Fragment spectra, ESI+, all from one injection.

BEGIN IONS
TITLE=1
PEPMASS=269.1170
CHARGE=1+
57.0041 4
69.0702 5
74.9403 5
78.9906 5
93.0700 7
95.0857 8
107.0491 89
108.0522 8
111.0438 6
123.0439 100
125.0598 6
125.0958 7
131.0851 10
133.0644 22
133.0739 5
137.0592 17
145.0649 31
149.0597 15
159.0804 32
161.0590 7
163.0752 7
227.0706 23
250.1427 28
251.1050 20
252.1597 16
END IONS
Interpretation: Composition C17H17O3+; not identified further. It comes off at 185 s.
Fragment ions: 69.0702 = C5H9+; 93.0700 = C7H9+; 95.0857 = C7H11+; 107.0491 = C7H7O+; 111.0438 = C6H7O2+; 123.0439 = C7H7O2+; 125.0598 = C7H9O2+; 131.0851 = C10H11+; 133.0644 = C9H9O+; 137.0592 = C8H9O2+; 145.0649 = C10H9O+; 149.0597 = C9H9O2+; 159.0804 = C11H11O+; 161.0590 = C10H9O2+; 163.0752 = C10H11O2+; 227.0706 = C14H11O3+ (C3H6 lost)

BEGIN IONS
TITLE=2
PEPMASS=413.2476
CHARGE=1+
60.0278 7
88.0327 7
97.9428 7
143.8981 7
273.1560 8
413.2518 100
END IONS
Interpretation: Not annotated. It comes off at 182 s.

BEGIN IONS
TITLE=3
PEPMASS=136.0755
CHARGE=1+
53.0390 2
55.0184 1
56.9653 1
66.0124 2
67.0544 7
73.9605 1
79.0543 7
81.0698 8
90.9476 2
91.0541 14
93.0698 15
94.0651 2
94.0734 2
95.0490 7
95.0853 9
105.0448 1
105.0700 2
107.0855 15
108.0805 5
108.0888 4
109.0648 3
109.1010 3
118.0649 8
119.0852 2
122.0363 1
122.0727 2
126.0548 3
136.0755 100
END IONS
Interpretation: Composition C8H10NO+; not identified further. It comes off at 186 s.
Fragment ions: 53.0390 = C4H5+ (C4H5NO lost); 55.0184 = C3H3O+ (C5H7N lost); 67.0544 = C5H7+ (C3H3NO lost); 79.0543 = C6H7+ (C2H3NO lost); 81.0698 = C6H9+ (C2HNO lost); 91.0541 = C7H7+ (CH3NO lost); 93.0698 = C7H9+ (HNCO lost); 94.0651 = C6H8N+ (C2H2O lost); 95.0490 = C6H7O+ (C2H3N lost); 108.0805 = C7H10N+ (CO lost); 109.0648 = C7H9O+ (HCN lost); 118.0649 = C8H8N+ (H2O lost); 136.0755 = C8H10NO+ precursor

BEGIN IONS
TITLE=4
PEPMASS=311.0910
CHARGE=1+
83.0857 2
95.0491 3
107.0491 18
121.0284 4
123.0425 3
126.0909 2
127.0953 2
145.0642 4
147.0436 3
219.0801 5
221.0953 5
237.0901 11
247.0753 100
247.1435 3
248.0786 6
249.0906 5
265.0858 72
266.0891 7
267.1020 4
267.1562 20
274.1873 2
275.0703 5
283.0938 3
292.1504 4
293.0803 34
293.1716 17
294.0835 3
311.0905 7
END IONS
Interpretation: Ion C18H15O5+, likely [M+H]+ of C18H14O5; structure open. It comes off at 186 s.
Fragment ions: 107.0491 = C7H7O+; 145.0642 = C10H9O+; 219.0801 = C16H11O+ (C2H4O4 lost); 221.0953 = C16H13O+ (C2H2O4 lost); 237.0901 = C16H13O2+ (C2H2O3 lost); 247.0753 = C17H11O2+ (CH2O2 + H2O lost); 249.0906 = C17H13O2+ (CH2O3 lost); 265.0858 = C17H13O3+ (CH2O2 lost); 267.1020 = C17H15O3+ (CO2 lost); 275.0703 = C18H11O3+ (2 H2O lost); 293.0803 = C18H13O4+ (H2O lost); 311.0905 = C18H15O5+ precursor

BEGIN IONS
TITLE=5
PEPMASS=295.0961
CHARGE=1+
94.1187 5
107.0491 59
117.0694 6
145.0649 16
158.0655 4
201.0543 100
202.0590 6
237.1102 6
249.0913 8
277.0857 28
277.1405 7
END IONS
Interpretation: Ion C18H15O4+, likely [M+H]+ of C18H14O4; structure open. It comes off at 184 s.
Fragment ions: 107.0491 = C7H7O+; 117.0694 = C9H9+; 145.0649 = C10H9O+; 201.0543 = C12H9O3+ (C6H6O lost); 249.0913 = C17H13O2+ (CH2O2 lost); 277.0857 = C18H13O3+ (H2O lost)

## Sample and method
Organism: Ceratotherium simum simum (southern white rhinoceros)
Instrument: Q Exactive
Preparation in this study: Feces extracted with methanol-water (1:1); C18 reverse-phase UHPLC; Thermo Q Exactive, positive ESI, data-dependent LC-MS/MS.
Sample: extract: methanol-water (1:1); setting: zoo; sex: female; method: C18 reverse phase, positive ESI, Q Exactive; health: healthy; material: feces; latitude and longitude as deposited: 32.88 N, 117.23 W
Data set: SD Zoo - Rhino fecal samples 2019
